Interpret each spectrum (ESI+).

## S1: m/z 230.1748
(212.165, 999) [C12H22NO2+];(166.159, 192) [C11H20N+];(149.133, 138) [C11H17+];(165.945, 107);(206.917, 94);(167.143, 81) [C11H19O+];(194.154, 80) [C12H20NO+];(121.973, 75);(184.170, 68) [C11H22NO+];(165.962, 65);(83.086, 53) [C6H11+];(183.956, 46);(159.117, 36);(220.091, 36).
Identity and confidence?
Ion C12H24NO3+, likely [M+H]+ of C12H23NO3; structure open. Class: Fatty Acyls. Eluted at 10.5 min.
Possible structures for C12H23NO3 [M+H]+ (probability): 12-amino-12-oxododecanoic acid, NC(=O)CCCCCCCCCCC(=O)O (in silico), p=21% | other, p=79%

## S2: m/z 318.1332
(318.134, 999) [C17H20NO5+ (precursor)];(276.123, 988) [C15H18NO4+];(244.097, 468) [C14H14NO3+];(288.087, 117) [C15H14NO5+];(286.107, 86) [C16H16NO4+];(303.110, 72);(290.139, 35);(261.099, 21).
What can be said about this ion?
Tentative composition C17H20NO5+. Eluted at 10.7 min.

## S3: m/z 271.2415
(271.242, 999) [C20H31+ (precursor)];(161.132, 135) [C12H17+];(109.102, 116) [C8H13+];(215.179, 100) [C16H23+];(175.148, 98) [C13H19+];(121.101, 90) [C9H13+];(149.133, 82) [C11H17+];(163.148, 72) [C12H19+];(81.070, 71) [C6H9+];(95.086, 69) [C7H11+];(107.086, 65) [C8H11+];(201.164, 65) [C15H21+];(123.117, 62) [C9H15+];(135.117, 58) [C10H15+].
What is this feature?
Composition C20H31+; not identified further. Eluted at 11.0 min.

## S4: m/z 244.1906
(226.180, 999) [C13H24NO2+];(180.175, 215) [C12H22N+];(163.148, 123) [C12H19+];(208.170, 62) [C13H22NO+];(198.185, 59) [C12H24NO+];(81.070, 55) [C6H9+];(83.086, 49) [C6H11+];(181.159, 46) [C12H21O+];(95.086, 44) [C7H11+];(97.102, 40);(121.101, 31);(173.133, 29);(107.086, 25);(227.164, 23).
Which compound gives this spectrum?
Ion C13H26NO3+, likely [M+H]+ of C13H25NO3; structure open. Class: Fatty Acyls. Eluted at 11.1 min.
Possible structures for C13H25NO3 [M+H]+ (probability): 13-amino-13-oxotridecanoic acid, NC(=O)CCCCCCCCCCCC(=O)O (in silico), p=21% | other, p=79%

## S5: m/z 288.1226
(246.076, 999) [C13H12NO4+];(288.123, 730) [C16H18NO4+ (precursor)];(228.102, 543) [C14H14NO2+];(231.053, 266) [C12H9NO4+•];(273.100, 212) [C15H15NO4+•];(200.107, 204) [C13H14NO+];(172.112, 65) [C12H14N+];(256.097, 64) [C15H14NO3+];(184.112, 50) [C13H14N+];(169.089, 41);(185.084, 37);(245.068, 26);(208.876, 25);(244.060, 21).
What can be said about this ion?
Ion C16H18NO4+, likely [M+H]+ of C16H17NO4; structure open. Eluted at 11.2 min.

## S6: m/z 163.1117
(107.050, 999) [C7H7O+];(135.081, 807) [C9H11O+];(163.112, 574) [C11H15O+ (precursor)];(140.030, 146);(57.071, 59) [C4H9+];(89.060, 44);(121.957, 37);(132.081, 36);(139.982, 31);(122.019, 27);(145.028, 27).
What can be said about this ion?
Composition C11H15O+; not identified further. Eluted at 11.3 min.
Possible structures for C11H16O2 [M+H-H2O]+ (probability): 1-(4-ethoxyphenyl)propan-1-ol, CCOc1ccc(C(O)CC)cc1, p=17% | other, p=83%

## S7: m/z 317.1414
(219.174, 999) [C15H23O+];(161.133, 987) [C12H17+];(159.117, 193) [C12H15+];(119.086, 162) [C9H11+];(317.140, 133) [C15H25O5S+ (precursor)];(137.096, 119) [C9H13O+];(248.900, 117);(177.127, 102) [C12H17O+];(145.101, 101) [C11H13+];(105.070, 94) [C8H9+];(121.102, 87) [C9H13+];(217.856, 86);(201.163, 77);(133.101, 75) [C10H13+].
Best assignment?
Composition C15H25O5S+; not identified further. Eluted at 11.5 min.

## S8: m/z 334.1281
(274.107, 999) [C15H16NO4+];(334.128, 480) [C17H20NO6+ (precursor)];(302.102, 349) [C16H16NO5+];(284.092, 150) [C16H14NO4+];(244.060, 82) [C13H10NO4+];(289.107, 82) [C16H17O5+];(259.083, 55);(269.068, 52);(260.055, 37);(257.081, 37);(242.081, 34);(310.867, 30);(287.079, 26);(245.068, 25).
What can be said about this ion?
Composition C17H20NO6+; not identified further. Eluted at 11.6 min.

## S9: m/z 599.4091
(599.410, 999) [C40H55O4+ (precursor)];(507.347, 629) [C33H47O4+];(221.154, 370) [C14H21O2+];(233.154, 268) [C15H21O2+];(121.101, 237) [C9H13+];(165.091, 224) [C10H13O2+];(171.117, 158) [C13H15+];(167.107, 145) [C10H15O2+];(157.101, 136) [C12H13+];(143.086, 128) [C11H11+];(119.086, 125) [C9H11+];(107.086, 122) [C8H11+];(145.101, 121) [C11H13+];(207.138, 117) [C13H19O2+].
Which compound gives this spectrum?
Composition C40H55O4+; not identified further. Class: Prenol lipids. Eluted at 11.9 min.

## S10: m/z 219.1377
(219.138, 999) [C14H19O2+ (precursor)];(109.065, 314) [C7H9O+];(191.143, 273) [C13H19O+];(163.075, 234) [C10H11O2+];(201.127, 211) [C14H17O+];(173.132, 132) [C13H17+];(135.081, 126) [C9H11O+];(57.071, 115) [C4H9+];(83.050, 114) [C5H7O+];(176.972, 66);(111.081, 61) [C7H11O+];(159.117, 57) [C12H15+];(149.132, 46) [C11H17+];(107.086, 42) [C8H11+].
Identity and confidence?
Composition C14H19O2+; not identified further. Eluted at 12.0 min.

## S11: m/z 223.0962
(149.023, 999) [C8H5O3+];(177.055, 393) [C10H9O3+];(199.997, 222);(176.980, 121);(195.115, 106);(140.961, 47);(181.986, 34);(86.061, 28);(170.114, 22);(179.119, 21);(221.190, 20).
What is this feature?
Diethyl phthalate, CCOC(=O)c1ccccc1C(=O)OCC or a close isomer (C12H14O4, [M+H]+). Class: Benzene and substituted derivatives. Eluted at 12.2 min.
Possible structures for C12H14O4 [M+H]+ (probability): Diethyl phthalate, CCOC(=O)c1ccccc1C(=O)OCC, p=47% | other, p=53%

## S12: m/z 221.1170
(161.096, 999) [C11H13O+];(221.117, 202) [C13H17O3+ (precursor)];(175.112, 106) [C12H15O+];(57.071, 94) [C4H9+];(203.107, 70) [C13H15O2+];(193.100, 56);(175.090, 34);(179.107, 27);(133.101, 21).
Identity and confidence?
Composition C13H17O3+; not identified further. Eluted at 12.2 min.

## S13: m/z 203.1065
(203.107, 999) [C13H15O2+ (precursor)];(161.096, 544) [C11H13O+];(185.096, 122) [C13H13O+];(175.112, 75) [C12H15O+];(147.117, 46) [C11H15+];(133.101, 38) [C10H13+];(175.076, 33) [C11H11O2+];(174.068, 26);(105.070, 22) [C8H9+];(161.132, 22);(95.086, 18);(145.065, 18);(107.086, 18);(133.975, 16).
What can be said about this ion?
Composition C13H15O2+; not identified further. Eluted at 12.2 min.

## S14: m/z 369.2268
(193.122, 999) [C12H17O2+];(323.222, 537) [C19H31O4+];(351.217, 486) [C20H31O5+];(221.117, 437) [C13H17O3+];(249.185, 421) [C16H25O2+];(369.227, 265) [C20H33O6+ (precursor)];(165.054, 227) [C9H9O3+];(295.154, 211);(57.070, 119) [C4H9+];(179.106, 118) [C11H15O2+];(133.102, 108) [C10H13+];(277.180, 88) [C17H25O3+];(147.117, 86) [C11H15+];(175.112, 75) [C12H15O+].
What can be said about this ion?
Composition C20H33O6+; not identified further. Eluted at 12.4 min.

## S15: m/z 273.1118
(273.112, 999) [C16H17O4+ (precursor)];(241.086, 221) [C15H13O3+];(249.925, 100);(221.931, 80);(231.138, 73);(258.089, 61) [C15H14O4+•];(230.057, 56) [C13H10O4+•];(204.928, 48);(243.066, 42) [C14H11O4+];(245.044, 39);(123.081, 31) [C8H11O+];(263.104, 27);(159.811, 27);(149.096, 27) [C10H13O+].
Annotation?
Composition C16H17O4+; not identified further. Eluted at 12.5 min.

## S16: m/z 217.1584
(161.096, 999) [C11H13O+];(217.159, 573) [C15H21O+ (precursor)];(175.112, 149) [C12H15O+];(147.081, 43) [C10H11O+];(71.086, 25).
What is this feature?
Composition C15H21O+; not identified further. Eluted at 12.5 min.

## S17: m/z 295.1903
(221.117, 999) [C13H17O3+];(85.029, 548) [C4H5O2+];(295.190, 416) [C17H27O4+ (precursor)];(101.024, 300) [C4H5O3+];(57.071, 275) [C4H9+];(193.122, 273) [C12H17O2+];(175.112, 244) [C12H15O+];(139.112, 212) [C9H15O+];(203.107, 174);(239.128, 167) [C13H19O4+];(83.086, 117) [C6H11+];(179.107, 80) [C11H15O2+];(161.096, 65) [C11H13O+];(148.078, 64).
Best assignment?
Ion C17H27O4+, likely [M+H]+ of C17H26O4; structure open. Eluted at 12.8 min.

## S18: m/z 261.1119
(261.112, 999) [C15H17O4+ (precursor)];(219.065, 266) [C12H11O4+];(191.070, 246) [C11H11O3+];(243.102, 70) [C15H15O3+];(201.055, 46) [C12H9O3+];(173.060, 23) [C11H9O2+];(163.075, 21) [C10H11O2+];(215.107, 20) [C14H15O2+];(237.908, 14);(145.064, 13) [C10H9O+];(165.976, 13);(92.988, 12);(219.954, 12);(81.071, 11) [C6H9+].
Identity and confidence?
Composition C15H17O4+; not identified further. Eluted at 13.2 min.

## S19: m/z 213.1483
(181.122, 999) [C11H17O2+];(111.044, 724) [C6H7O2+];(163.112, 417) [C11H15O+];(135.117, 323) [C10H15+];(125.060, 185) [C7H9O2+];(145.102, 171) [C11H13+];(213.147, 130) [C12H21O3+ (precursor)];(135.081, 117) [C9H11O+];(107.086, 117) [C8H11+];(93.071, 100) [C7H9+];(153.128, 92) [C10H17O+];(95.086, 83) [C7H11+];(139.076, 80) [C8H11O2+];(57.071, 79) [C4H9+].
What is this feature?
Ion C12H21O3+, likely [M+H]+ of C12H20O3; structure open. Eluted at 13.3 min.
Possible structures for C12H20O3 [M+H]+ (probability): 3-hexylidene-4-methoxy-5-methyloxolan-2-one, CCCCCC=C1C(=O)OC(C)C1OC, p=6% | 3-hexan-2-yl-4-(methoxymethyl)-2H-furan-5-one, CCCCC(C)C1=C(COC)C(=O)OC1, p=4% | 5-methoxy-3,4-dimethyl-5-pentylfuran-2-one, CCCCCC1(OC)OC(=O)C(C)=C1C, p=4% | other, p=86%

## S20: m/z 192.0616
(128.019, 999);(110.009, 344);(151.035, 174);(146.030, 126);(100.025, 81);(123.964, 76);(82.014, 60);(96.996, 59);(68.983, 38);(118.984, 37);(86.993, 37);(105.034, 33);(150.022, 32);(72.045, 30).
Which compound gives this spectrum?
Unassigned. Eluted at 13.3 min.

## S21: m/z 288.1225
(288.123, 999) [C16H18NO4+ (precursor)];(273.099, 347) [C15H15NO4+•];(106.087, 229) [C4H12NO2+];(88.076, 137) [C4H10NO+];(227.200, 73);(245.068, 58) [C13H11NO4+•];(244.061, 35) [C13H10NO4+];(258.076, 32);(70.066, 22) [C4H8N+];(203.139, 15);(142.976, 14).
Best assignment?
Formula C16H17NO4 ([M+H]+), rings plus double bonds: 9. No structure assigned. Eluted at 13.6 min.

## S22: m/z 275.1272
(275.128, 999) [C16H19O4+ (precursor)];(205.086, 261) [C12H13O3+];(233.081, 232) [C13H13O4+];(190.062, 94) [C11H10O3+•];(215.070, 71) [C13H11O3+];(257.117, 42) [C16H17O3+];(260.105, 31) [C15H16O4+•];(242.093, 21);(145.065, 17) [C10H9O+];(257.081, 14);(197.096, 13) [C14H13O+];(173.059, 13) [C11H9O2+];(177.091, 11) [C11H13O2+];(214.062, 10).
What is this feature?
Composition C16H19O4+; not identified further. Eluted at 13.9 min.

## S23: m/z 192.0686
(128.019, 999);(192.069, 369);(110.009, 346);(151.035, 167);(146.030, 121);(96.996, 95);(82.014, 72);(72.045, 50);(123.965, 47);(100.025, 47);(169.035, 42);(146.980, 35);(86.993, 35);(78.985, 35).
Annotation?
No confident match or formula. Eluted at 14.0 min.

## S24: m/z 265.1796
(107.050, 999) [C7H7O+];(149.060, 870) [C9H9O2+];(167.070, 227) [C9H11O3+];(183.912, 203);(182.902, 199);(57.071, 184) [C4H9+];(241.917, 172);(219.158, 69);(97.102, 54) [C7H13+];(211.176, 54);(162.876, 54);(107.969, 54);(59.947, 53);(51.019, 53).
What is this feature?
Ion C16H25O3+, likely [M+H]+ of C16H24O3; structure open. Eluted at 14.0 min.
Possible structures for C16H24O3 [M+H]+ (probability): CCCCCCCOC(=O)CCc1ccc(O)cc1 (in silico), p=15% | other, p=85%

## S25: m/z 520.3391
(476.215, 999);(184.073, 981) [C5H15NO4P+];(104.107, 589) [C5H14NO+];(502.194, 255);(520.340, 252) [C26H51NO7P+ (precursor)];(474.199, 163);(86.097, 146) [C5H12N+];(390.142, 127);(502.330, 102) [C26H49NO6P+];(418.137, 82);(444.189, 77);(125.000, 53) [C2H6O4P+];(475.211, 51);(446.167, 48).
Annotation?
[M+H]+ of LPC 18:2, C26H50NO7P (rule-based lipid annotation). Eluted at 14.1 min.

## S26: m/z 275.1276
(275.128, 999) [C16H19O4+ (precursor)];(243.102, 348) [C15H15O3+];(205.086, 266) [C12H13O3+];(215.106, 250) [C14H15O2+];(233.081, 216) [C13H13O4+];(257.080, 144);(200.083, 113) [C13H12O2+•];(228.078, 108) [C14H12O3+•];(242.057, 87);(190.063, 83) [C11H10O3+•];(247.133, 74) [C15H19O3+];(201.091, 74) [C13H13O2+];(218.948, 69);(145.064, 59) [C10H9O+].
What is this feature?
Composition C16H19O4+; not identified further. Eluted at 14.2 min.

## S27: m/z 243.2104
(243.211, 999) [C18H27+ (precursor)];(161.133, 138) [C12H17+];(173.133, 111) [C13H17+];(187.148, 85) [C14H19+];(145.101, 75) [C11H13+];(159.117, 74) [C12H15+];(121.101, 61) [C9H13+];(131.086, 52) [C10H11+];(147.117, 50) [C11H15+];(135.117, 49) [C10H15+];(133.101, 42) [C10H13+];(119.086, 39) [C9H11+];(178.960, 39);(109.101, 37) [C8H13+].
Identity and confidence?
Composition C18H27+; not identified further. Eluted at 14.3 min.
Possible structures for C18H28O [M+H-H2O]+ (probability): CCC=CCC=CCC=CC=CC(O)CC=CCC (in silico), p=4% | CCC=CCC=CC=CC(O)CC=CCC=CCC (in silico), p=3% | CCC=CCC=CCC=CCC=CC=CC(O)CC (in silico), p=3% | other, p=90%

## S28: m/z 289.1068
(289.107, 999) [C16H17O5+ (precursor)];(271.096, 539) [C16H15O4+];(243.102, 394) [C15H15O3+];(259.060, 238) [C14H11O5+];(274.083, 235) [C15H14O5+•];(256.073, 205) [C15H12O4+•];(240.078, 118) [C15H12O3+•];(228.078, 93) [C14H12O3+•];(274.102, 73);(239.070, 65) [C15H11O3+];(211.075, 53);(261.112, 44);(183.080, 42);(213.091, 41) [C14H13O2+].
What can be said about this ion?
Composition C16H17O5+; not identified further. Eluted at 14.4 min.

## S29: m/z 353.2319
(275.164, 999) [C17H23O3+];(293.175, 555) [C17H25O4+];(229.159, 514);(247.169, 400) [C16H23O2+];(311.185, 385) [C17H27O5+];(149.096, 324) [C10H13O+];(257.153, 285);(201.164, 225) [C15H21+];(191.107, 167) [C12H15O2+];(265.180, 138) [C16H25O3+];(57.071, 129) [C4H9+];(231.174, 104) [C16H23O+];(307.226, 96) [C19H31O3+];(187.148, 80) [C14H19+].
What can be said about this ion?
Composition C20H33O5+; not identified further. Eluted at 14.5 min.

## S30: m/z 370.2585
(275.164, 999) [C17H23O3+];(311.185, 849) [C17H27O5+];(293.175, 757) [C17H25O4+];(229.159, 380);(247.169, 351);(257.153, 186) [C17H21O2+];(353.232, 183) [C20H33O5+];(201.163, 142) [C15H21+];(149.096, 139) [C10H13O+];(191.107, 134) [C12H15O2+];(307.227, 107) [C19H31O3+];(57.071, 106) [C4H9+];(265.180, 90) [C16H25O3+];(219.101, 75).
Which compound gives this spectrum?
Ion C20H36NO5+, likely [M+NH4]+ of C20H32O5; structure open. Eluted at 14.5 min.

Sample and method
Organism or sample type: Gossypium
Mass spectrometer: Q Exactive
Preparation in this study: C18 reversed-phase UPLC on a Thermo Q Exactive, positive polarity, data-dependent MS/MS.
Material: cotton leaves
Method: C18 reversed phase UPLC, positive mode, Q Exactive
Title: Massive Cotton pos gutcontent faeces
